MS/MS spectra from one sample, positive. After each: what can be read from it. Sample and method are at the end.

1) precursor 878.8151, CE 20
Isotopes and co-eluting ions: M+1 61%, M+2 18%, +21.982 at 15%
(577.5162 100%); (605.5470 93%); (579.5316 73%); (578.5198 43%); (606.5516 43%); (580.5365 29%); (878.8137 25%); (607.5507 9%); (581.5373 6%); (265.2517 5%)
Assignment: Level 3: TG 52:1 | C55H104O6 | [M+NH4]+. It comes off at 574 s.
Assigned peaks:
- m/z 878.8137 C55H108NO6+ precursor
- m/z 605.5470 C39H73O4+
- m/z 579.5316 C37H71O4+
- m/z 577.5162 C37H69O4+
- m/z 265.2517 C18H33O+

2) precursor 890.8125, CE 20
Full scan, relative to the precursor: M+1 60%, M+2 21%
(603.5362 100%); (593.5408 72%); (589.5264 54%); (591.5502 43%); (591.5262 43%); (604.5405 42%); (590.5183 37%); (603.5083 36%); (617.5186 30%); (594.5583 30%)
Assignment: The ion is C56H108NO6+. Estimated probability 0.95. It comes off at 574 s.
Assigned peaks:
- m/z 603.5362 C39H71O4+

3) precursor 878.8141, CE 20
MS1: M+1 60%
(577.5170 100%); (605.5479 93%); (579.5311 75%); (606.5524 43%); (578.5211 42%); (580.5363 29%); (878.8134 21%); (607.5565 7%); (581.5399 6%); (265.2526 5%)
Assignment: Level 3: TG 52:1 | C55H104O6 | [M+NH4]+. It comes off at 575 s.
Assigned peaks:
- m/z 878.8134 C55H108NO6+ precursor
- m/z 605.5479 C39H73O4+
- m/z 577.5170 C37H69O4+
- m/z 265.2526 C18H33O+

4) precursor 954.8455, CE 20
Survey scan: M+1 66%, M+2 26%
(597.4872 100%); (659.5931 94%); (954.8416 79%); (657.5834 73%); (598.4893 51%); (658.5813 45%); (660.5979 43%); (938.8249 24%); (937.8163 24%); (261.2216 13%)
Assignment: triacylglycerol; TG 58:5; C61H108O6; [M+NH4]+. It comes off at 575 s.
Assigned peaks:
- m/z 954.8416 C61H112NO6+ precursor
- m/z 938.8249 C61H110O6+•
- m/z 937.8163 C61H109O6+
- m/z 657.5834 C43H77O4+
- m/z 597.4872 C39H65O4+
- m/z 261.2216 C18H29O+

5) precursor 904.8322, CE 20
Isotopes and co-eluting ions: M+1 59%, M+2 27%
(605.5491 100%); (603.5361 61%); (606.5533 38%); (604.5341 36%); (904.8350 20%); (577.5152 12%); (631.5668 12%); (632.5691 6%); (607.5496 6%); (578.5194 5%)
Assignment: Level 3: TG 54:2 | C57H106O6 | [M+NH4]+. It comes off at 575 s.
Assigned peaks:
- m/z 904.8350 C57H110NO6+ precursor
- m/z 631.5668 C41H75O4+
- m/z 605.5491 C39H73O4+
- m/z 603.5361 C39H71O4+

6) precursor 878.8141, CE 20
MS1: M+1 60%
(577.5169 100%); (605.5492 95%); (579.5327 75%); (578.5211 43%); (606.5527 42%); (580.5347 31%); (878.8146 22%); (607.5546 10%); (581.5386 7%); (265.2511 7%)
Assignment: triacylglycerol; TG 52:1; C55H104O6; [M+NH4]+. It comes off at 576 s.
Assigned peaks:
- m/z 878.8146 C55H108NO6+ precursor
- m/z 605.5492 C39H73O4+
- m/z 579.5327 C37H71O4+
- m/z 577.5169 C37H69O4+
- m/z 265.2511 C18H33O+

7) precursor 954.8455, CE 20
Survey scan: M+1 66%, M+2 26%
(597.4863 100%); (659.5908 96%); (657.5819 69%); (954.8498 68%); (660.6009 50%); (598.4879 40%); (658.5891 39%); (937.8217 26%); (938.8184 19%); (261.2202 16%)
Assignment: [M+NH4]+ of TG 58:5, C61H108O6 (rule-based lipid annotation). It comes off at 576 s.
Assigned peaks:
- m/z 954.8498 C61H112NO6+ precursor
- m/z 938.8184 C60H108NO6+
- m/z 937.8217 C61H109O6+
- m/z 658.5891 C43H78O4+•
- m/z 657.5819 C43H77O4+
- m/z 597.4863 C39H65O4+
- m/z 261.2202 C18H29O+

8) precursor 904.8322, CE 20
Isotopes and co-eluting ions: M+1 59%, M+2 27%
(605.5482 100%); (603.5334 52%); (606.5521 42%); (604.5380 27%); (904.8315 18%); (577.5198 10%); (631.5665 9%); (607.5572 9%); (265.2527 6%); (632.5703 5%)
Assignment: triacylglycerol; TG 54:2; C57H106O6; [M+NH4]+. It comes off at 576 s.
Assigned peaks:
- m/z 904.8315 C57H110NO6+ precursor
- m/z 631.5665 C41H75O4+
- m/z 605.5482 C39H73O4+
- m/z 603.5334 C39H71O4+
- m/z 577.5198 C37H69O4+
- m/z 265.2527 C18H33O+

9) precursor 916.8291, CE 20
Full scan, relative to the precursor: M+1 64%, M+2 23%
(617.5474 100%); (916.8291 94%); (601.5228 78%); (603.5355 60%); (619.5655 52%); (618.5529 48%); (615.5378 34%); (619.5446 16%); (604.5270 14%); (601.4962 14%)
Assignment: Level 3: TG 55:3 | C58H106O6 | [M+NH4]+. It comes off at 576 s.
Assigned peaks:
- m/z 916.8291 C58H110NO6+ precursor
- m/z 619.5655 C40H75O4+
- m/z 617.5474 C40H73O4+
- m/z 615.5378 C40H71O4+
- m/z 604.5270 C38H70NO4+
- m/z 603.5355 C39H71O4+

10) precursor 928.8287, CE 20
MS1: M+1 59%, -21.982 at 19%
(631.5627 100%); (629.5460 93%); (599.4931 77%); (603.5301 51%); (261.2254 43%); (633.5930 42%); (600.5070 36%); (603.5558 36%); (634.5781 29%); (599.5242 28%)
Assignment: The ion is C59H110NO6+. Estimated probability 0.95. It comes off at 577 s.
Assigned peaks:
- m/z 634.5781 C40H76NO4+
- m/z 631.5627 C41H75O4+
- m/z 603.5558 C36H75O6+
- m/z 599.5242 C36H71O6+
- m/z 599.4931 C38H65NO4+•

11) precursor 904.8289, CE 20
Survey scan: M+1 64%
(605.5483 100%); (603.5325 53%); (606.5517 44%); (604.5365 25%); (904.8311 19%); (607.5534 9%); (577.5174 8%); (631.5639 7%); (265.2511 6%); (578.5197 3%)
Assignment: triacylglycerol; TG 54:2; C57H106O6; [M+NH4]+. It comes off at 577 s.
Assigned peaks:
- m/z 904.8311 C57H110NO6+ precursor
- m/z 631.5639 C41H75O4+
- m/z 605.5483 C39H73O4+
- m/z 603.5325 C39H71O4+
- m/z 577.5174 C37H69O4+
- m/z 265.2511 C18H33O+

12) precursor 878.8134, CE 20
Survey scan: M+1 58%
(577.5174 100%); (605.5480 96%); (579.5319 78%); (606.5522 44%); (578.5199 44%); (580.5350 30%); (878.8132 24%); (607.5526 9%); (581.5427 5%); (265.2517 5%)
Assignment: [M+NH4]+ of TG 52:1, C55H104O6 (rule-based lipid annotation). It comes off at 578 s.
Assigned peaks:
- m/z 878.8132 C55H108NO6+ precursor
- m/z 605.5480 C39H73O4+
- m/z 579.5319 C37H71O4+
- m/z 577.5174 C37H69O4+
- m/z 265.2517 C18H33O+

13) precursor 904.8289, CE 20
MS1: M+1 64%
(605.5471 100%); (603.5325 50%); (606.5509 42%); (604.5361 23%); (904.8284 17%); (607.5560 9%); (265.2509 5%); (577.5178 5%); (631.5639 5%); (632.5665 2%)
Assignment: [M+NH4]+ of TG 54:2, C57H106O6 (rule-based lipid annotation). It comes off at 578 s.
Assigned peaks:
- m/z 904.8284 C57H110NO6+ precursor
- m/z 631.5639 C41H75O4+
- m/z 605.5471 C39H73O4+
- m/z 603.5325 C39H71O4+
- m/z 577.5178 C37H69O4+

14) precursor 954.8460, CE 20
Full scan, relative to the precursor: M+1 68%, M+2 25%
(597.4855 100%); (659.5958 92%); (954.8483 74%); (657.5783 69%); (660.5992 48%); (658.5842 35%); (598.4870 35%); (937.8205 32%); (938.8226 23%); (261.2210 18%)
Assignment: The ion is C61H112NO6+. Estimated probability 1.00. It comes off at 578 s.
Assigned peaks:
- m/z 954.8483 C61H112NO6+ precursor
- m/z 938.8226 C60H108NO6+
- m/z 937.8205 C61H109O6+
- m/z 659.5958 C43H79O4+
- m/z 657.5783 C43H77O4+
- m/z 597.4855 C39H65O4+
- m/z 261.2210 C18H29O+

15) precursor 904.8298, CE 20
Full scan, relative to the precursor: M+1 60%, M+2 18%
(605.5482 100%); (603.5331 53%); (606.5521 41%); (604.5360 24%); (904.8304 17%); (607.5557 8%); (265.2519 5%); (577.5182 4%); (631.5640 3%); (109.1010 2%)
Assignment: Lipid: TG 54:2 (C57H106O6, [M+NH4]+). It comes off at 579 s.
Assigned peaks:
- m/z 904.8304 C57H110NO6+ precursor
- m/z 605.5482 C39H73O4+
- m/z 603.5331 C39H71O4+
- m/z 265.2519 C18H33O+

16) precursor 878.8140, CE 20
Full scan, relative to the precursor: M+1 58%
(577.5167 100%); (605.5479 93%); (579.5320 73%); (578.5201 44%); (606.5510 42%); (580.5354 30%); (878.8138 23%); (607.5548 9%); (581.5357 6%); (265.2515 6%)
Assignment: Lipid: TG 52:1 (C55H104O6, [M+NH4]+). It comes off at 579 s.
Assigned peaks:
- m/z 878.8138 C55H108NO6+ precursor
- m/z 605.5479 C39H73O4+
- m/z 579.5320 C37H71O4+
- m/z 577.5167 C37H69O4+
- m/z 265.2515 C18H33O+

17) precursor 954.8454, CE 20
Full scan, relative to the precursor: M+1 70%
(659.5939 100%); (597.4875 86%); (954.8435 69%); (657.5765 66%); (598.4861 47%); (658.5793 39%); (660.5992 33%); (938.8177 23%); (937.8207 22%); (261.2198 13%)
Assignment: The ion is C61H112NO6+. Estimated probability 1.00. It comes off at 580 s.
Assigned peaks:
- m/z 954.8435 C61H112NO6+ precursor
- m/z 938.8177 C60H108NO6+
- m/z 937.8207 C61H109O6+
- m/z 659.5939 C43H79O4+
- m/z 658.5793 C42H76NO4+
- m/z 598.4861 C38H64NO4+
- m/z 597.4875 C39H65O4+
- m/z 261.2198 C18H29O+

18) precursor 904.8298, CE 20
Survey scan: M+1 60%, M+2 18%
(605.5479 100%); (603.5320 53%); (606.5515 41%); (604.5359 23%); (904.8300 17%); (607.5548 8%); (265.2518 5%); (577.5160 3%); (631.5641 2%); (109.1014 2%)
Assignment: [M+NH4]+ of TG 54:2, C57H106O6 (rule-based lipid annotation). It comes off at 580 s.
Assigned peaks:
- m/z 904.8300 C57H110NO6+ precursor
- m/z 605.5479 C39H73O4+
- m/z 603.5320 C39H71O4+
- m/z 265.2518 C18H33O+

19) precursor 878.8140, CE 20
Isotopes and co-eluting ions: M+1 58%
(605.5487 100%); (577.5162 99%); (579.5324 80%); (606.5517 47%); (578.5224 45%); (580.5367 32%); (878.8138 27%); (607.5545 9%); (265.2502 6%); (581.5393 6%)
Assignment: [M+NH4]+ of TG 52:1, C55H104O6 (rule-based lipid annotation). It comes off at 580 s.
Assigned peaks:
- m/z 878.8138 C55H108NO6+ precursor
- m/z 605.5487 C39H73O4+
- m/z 579.5324 C37H71O4+
- m/z 577.5162 C37H69O4+

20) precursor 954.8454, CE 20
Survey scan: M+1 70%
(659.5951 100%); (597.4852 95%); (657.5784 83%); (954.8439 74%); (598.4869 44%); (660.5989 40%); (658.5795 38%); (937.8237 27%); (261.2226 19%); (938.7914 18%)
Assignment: The ion is C61H112NO6+. Likely class: Glycerolipids. Estimated probability 1.00. It comes off at 580 s.
Assigned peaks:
- m/z 954.8439 C61H112NO6+ precursor
- m/z 937.8237 C61H109O6+
- m/z 659.5951 C43H79O4+
- m/z 657.5784 C43H77O4+
- m/z 597.4852 C39H65O4+
- m/z 261.2226 C18H29O+

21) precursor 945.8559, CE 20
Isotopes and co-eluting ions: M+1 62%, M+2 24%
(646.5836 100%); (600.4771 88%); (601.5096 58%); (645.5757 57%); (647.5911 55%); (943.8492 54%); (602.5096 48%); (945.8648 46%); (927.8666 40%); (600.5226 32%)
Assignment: The ion is C59H113N2O6+. This ion alone may not settle the call. Estimated probability 0.98. It comes off at 581 s.
Assigned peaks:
- m/z 945.8648 C59H113N2O6+ precursor
- m/z 647.5911 C37H79N2O6+
- m/z 645.5757 C37H77N2O6+
- m/z 601.5096 C38H67NO4+•

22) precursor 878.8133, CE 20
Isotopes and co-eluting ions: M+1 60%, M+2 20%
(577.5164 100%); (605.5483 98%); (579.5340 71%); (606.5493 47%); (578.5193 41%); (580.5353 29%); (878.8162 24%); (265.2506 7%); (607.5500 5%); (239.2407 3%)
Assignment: The ion is C55H108NO6+. Estimated probability 1.00. It comes off at 582 s.
Assigned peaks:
- m/z 878.8162 C55H108NO6+ precursor
- m/z 605.5483 C39H73O4+
- m/z 579.5340 C37H71O4+
- m/z 577.5164 C37H69O4+

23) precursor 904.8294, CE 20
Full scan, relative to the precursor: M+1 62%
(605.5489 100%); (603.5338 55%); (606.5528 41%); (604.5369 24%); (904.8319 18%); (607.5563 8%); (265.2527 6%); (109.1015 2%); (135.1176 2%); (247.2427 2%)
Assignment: triacylglycerol; TG 54:2; C57H106O6; [M+NH4]+. Sum composition; the individual chains are not resolved. It comes off at 582 s.
Assigned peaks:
- m/z 904.8319 C57H110NO6+ precursor
- m/z 605.5489 C39H73O4+
- m/z 603.5338 C39H71O4+
- m/z 265.2527 C18H33O+

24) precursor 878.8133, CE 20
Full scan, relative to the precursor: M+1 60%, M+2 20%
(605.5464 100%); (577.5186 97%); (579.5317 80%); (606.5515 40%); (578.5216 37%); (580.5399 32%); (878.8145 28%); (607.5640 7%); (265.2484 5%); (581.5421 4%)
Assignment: Level 3: TG 52:1 | C55H104O6 | [M+NH4]+. It comes off at 583 s.
Assigned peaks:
- m/z 878.8145 C55H108NO6+ precursor
- m/z 607.5640 C39H75O4+
- m/z 579.5317 C37H71O4+
- m/z 577.5186 C37H69O4+

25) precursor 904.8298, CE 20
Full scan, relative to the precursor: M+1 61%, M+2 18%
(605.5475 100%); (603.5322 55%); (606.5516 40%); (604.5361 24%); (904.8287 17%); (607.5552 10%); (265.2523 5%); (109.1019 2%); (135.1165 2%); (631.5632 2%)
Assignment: [M+NH4]+ of TG 54:2, C57H106O6 (rule-based lipid annotation). It comes off at 583 s.
Assigned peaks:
- m/z 904.8287 C57H110NO6+ precursor
- m/z 605.5475 C39H73O4+
- m/z 603.5322 C39H71O4+
- m/z 265.2523 C18H33O+

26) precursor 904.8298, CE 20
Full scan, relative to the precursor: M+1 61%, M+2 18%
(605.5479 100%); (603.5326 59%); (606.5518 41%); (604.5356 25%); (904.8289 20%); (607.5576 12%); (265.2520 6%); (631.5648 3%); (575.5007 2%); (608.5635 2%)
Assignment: [M+NH4]+ of TG 54:2, C57H106O6 (rule-based lipid annotation). It comes off at 584 s.
Assigned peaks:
- m/z 904.8289 C57H110NO6+ precursor
- m/z 605.5479 C39H73O4+
- m/z 603.5326 C39H71O4+
- m/z 265.2520 C18H33O+

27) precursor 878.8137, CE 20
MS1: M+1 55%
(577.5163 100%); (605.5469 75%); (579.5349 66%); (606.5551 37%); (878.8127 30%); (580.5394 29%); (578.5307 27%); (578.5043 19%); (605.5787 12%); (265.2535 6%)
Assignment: Level 3: TG 52:1 | C55H104O6 | [M+NH4]+. It comes off at 585 s.
Assigned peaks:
- m/z 878.8127 C55H108NO6+ precursor
- m/z 605.5469 C39H73O4+
- m/z 579.5349 C37H71O4+
- m/z 577.5163 C37H69O4+
- m/z 265.2535 C18H33O+

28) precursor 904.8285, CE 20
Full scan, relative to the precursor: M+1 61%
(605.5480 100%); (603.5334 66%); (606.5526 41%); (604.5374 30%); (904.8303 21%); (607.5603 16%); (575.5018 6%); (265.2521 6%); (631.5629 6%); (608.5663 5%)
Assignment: Level 3: TG 54:2 | C57H106O6 | [M+NH4]+. It comes off at 586 s.
Assigned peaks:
- m/z 904.8303 C57H110NO6+ precursor
- m/z 631.5629 C41H75O4+
- m/z 605.5480 C39H73O4+
- m/z 603.5334 C39H71O4+
- m/z 575.5018 C37H67O4+
- m/z 265.2521 C18H33O+

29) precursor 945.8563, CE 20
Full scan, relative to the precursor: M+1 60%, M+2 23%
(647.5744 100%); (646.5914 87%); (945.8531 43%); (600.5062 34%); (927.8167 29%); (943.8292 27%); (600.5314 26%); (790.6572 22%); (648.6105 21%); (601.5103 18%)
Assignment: The ion is C59H113N2O6+. This ion alone may not settle the call. Estimated probability 0.98. It comes off at 586 s.
Assigned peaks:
- m/z 945.8531 C59H113N2O6+ precursor
- m/z 647.5744 C40H75N2O4+
- m/z 646.5914 C42H78O4+•

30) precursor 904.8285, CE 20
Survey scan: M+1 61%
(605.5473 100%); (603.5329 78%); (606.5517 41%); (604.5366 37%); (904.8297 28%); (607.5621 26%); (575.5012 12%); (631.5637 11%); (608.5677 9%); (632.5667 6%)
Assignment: Lipid: TG 54:2 (C57H106O6, [M+NH4]+). It comes off at 586 s.
Assigned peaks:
- m/z 904.8297 C57H110NO6+ precursor
- m/z 631.5637 C41H75O4+
- m/z 605.5473 C39H73O4+
- m/z 603.5329 C39H71O4+
- m/z 575.5012 C37H67O4+

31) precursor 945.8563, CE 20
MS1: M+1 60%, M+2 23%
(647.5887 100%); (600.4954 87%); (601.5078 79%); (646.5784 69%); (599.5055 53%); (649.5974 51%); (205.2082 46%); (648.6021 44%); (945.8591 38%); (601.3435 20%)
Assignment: The ion is C59H113N2O6+. This ion alone may not settle the call. Estimated probability 0.98. It comes off at 587 s.
Assigned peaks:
- m/z 945.8591 C59H113N2O6+ precursor
- m/z 647.5887 C41H77NO4+•
- m/z 646.5784 C41H76NO4+
- m/z 601.5078 C38H67NO4+•

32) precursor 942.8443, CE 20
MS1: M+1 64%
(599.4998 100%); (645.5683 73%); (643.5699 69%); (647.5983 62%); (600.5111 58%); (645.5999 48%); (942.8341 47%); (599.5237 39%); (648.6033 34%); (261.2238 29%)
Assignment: The ion is C60H112NO6+. Estimated probability 0.97. It comes off at 587 s.
Assigned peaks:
- m/z 647.5983 C42H79O4+
- m/z 645.5999 C39H81O6+
- m/z 645.5683 C41H75NO4+•
- m/z 643.5699 C42H75O4+
- m/z 600.5111 C39H68O4+•
- m/z 599.5237 C36H71O6+
- m/z 599.4998 C39H67O4+

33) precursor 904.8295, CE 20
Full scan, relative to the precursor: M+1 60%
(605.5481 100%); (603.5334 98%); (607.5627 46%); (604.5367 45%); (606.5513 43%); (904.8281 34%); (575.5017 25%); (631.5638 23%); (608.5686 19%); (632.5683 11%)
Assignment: [M+NH4]+ of TG 54:2, C57H106O6 (rule-based lipid annotation). It comes off at 588 s.
Assigned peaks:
- m/z 904.8281 C57H110NO6+ precursor
- m/z 631.5638 C41H75O4+
- m/z 607.5627 C39H75O4+
- m/z 605.5481 C39H73O4+
- m/z 603.5334 C39H71O4+
- m/z 575.5017 C37H67O4+

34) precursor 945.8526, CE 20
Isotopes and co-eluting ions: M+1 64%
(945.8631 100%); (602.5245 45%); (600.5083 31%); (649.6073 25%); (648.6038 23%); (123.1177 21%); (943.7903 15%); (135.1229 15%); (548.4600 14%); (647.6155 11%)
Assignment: The ion is C59H113N2O6+. This ion alone may not settle the call. Estimated probability 0.98. It comes off at 588 s.
Assigned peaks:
- m/z 945.8631 C59H113N2O6+ precursor
- m/z 123.1177 C9H15+

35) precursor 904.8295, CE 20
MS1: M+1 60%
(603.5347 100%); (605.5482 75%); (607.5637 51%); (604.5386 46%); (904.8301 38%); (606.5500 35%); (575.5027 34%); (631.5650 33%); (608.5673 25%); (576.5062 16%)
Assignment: Lipid: TG 54:2 (C57H106O6, [M+NH4]+). It comes off at 588 s.
Assigned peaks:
- m/z 904.8301 C57H110NO6+ precursor
- m/z 631.5650 C41H75O4+
- m/z 607.5637 C39H75O4+
- m/z 605.5482 C39H73O4+
- m/z 603.5347 C39H71O4+
- m/z 575.5027 C37H67O4+

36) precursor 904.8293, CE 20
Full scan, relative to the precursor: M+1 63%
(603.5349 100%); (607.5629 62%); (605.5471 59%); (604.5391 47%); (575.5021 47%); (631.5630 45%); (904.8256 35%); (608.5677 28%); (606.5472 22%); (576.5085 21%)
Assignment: The ion is C57H110NO6+. Estimated probability 1.00. It comes off at 590 s.
Assigned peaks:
- m/z 904.8256 C57H110NO6+ precursor
- m/z 631.5630 C41H75O4+
- m/z 607.5629 C39H75O4+
- m/z 606.5472 C38H72NO4+
- m/z 605.5471 C39H73O4+
- m/z 603.5349 C39H71O4+
- m/z 575.5021 C37H67O4+

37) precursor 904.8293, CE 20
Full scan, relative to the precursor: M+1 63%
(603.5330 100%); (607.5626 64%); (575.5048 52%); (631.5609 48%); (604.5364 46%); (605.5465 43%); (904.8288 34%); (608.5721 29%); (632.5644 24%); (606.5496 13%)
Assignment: The ion is C57H110NO6+. Likely class: Glycerolipids. Estimated probability 1.00. It comes off at 591 s.
Assigned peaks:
- m/z 904.8288 C57H110NO6+ precursor
- m/z 632.5644 C40H74NO4+
- m/z 607.5626 C39H75O4+
- m/z 603.5330 C39H71O4+
- m/z 575.5048 C37H67O4+

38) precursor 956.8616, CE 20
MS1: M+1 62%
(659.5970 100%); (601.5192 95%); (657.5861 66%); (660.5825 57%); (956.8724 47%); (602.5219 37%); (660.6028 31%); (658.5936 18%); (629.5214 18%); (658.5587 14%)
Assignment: [M+NH4]+ of TG 58:4, C61H110O6 (rule-based lipid annotation). It comes off at 591 s.
Assigned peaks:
- m/z 956.8724 C61H114NO6+ precursor
- m/z 659.5970 C43H79O4+
- m/z 601.5192 C39H69O4+

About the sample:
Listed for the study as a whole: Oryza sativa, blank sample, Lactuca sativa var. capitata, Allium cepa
Instrument: Waters Xevo G2 Q-Tof
This injection: cultivar: Kurofune edamame; tissue: seed; organism: Glycine max
Dataset: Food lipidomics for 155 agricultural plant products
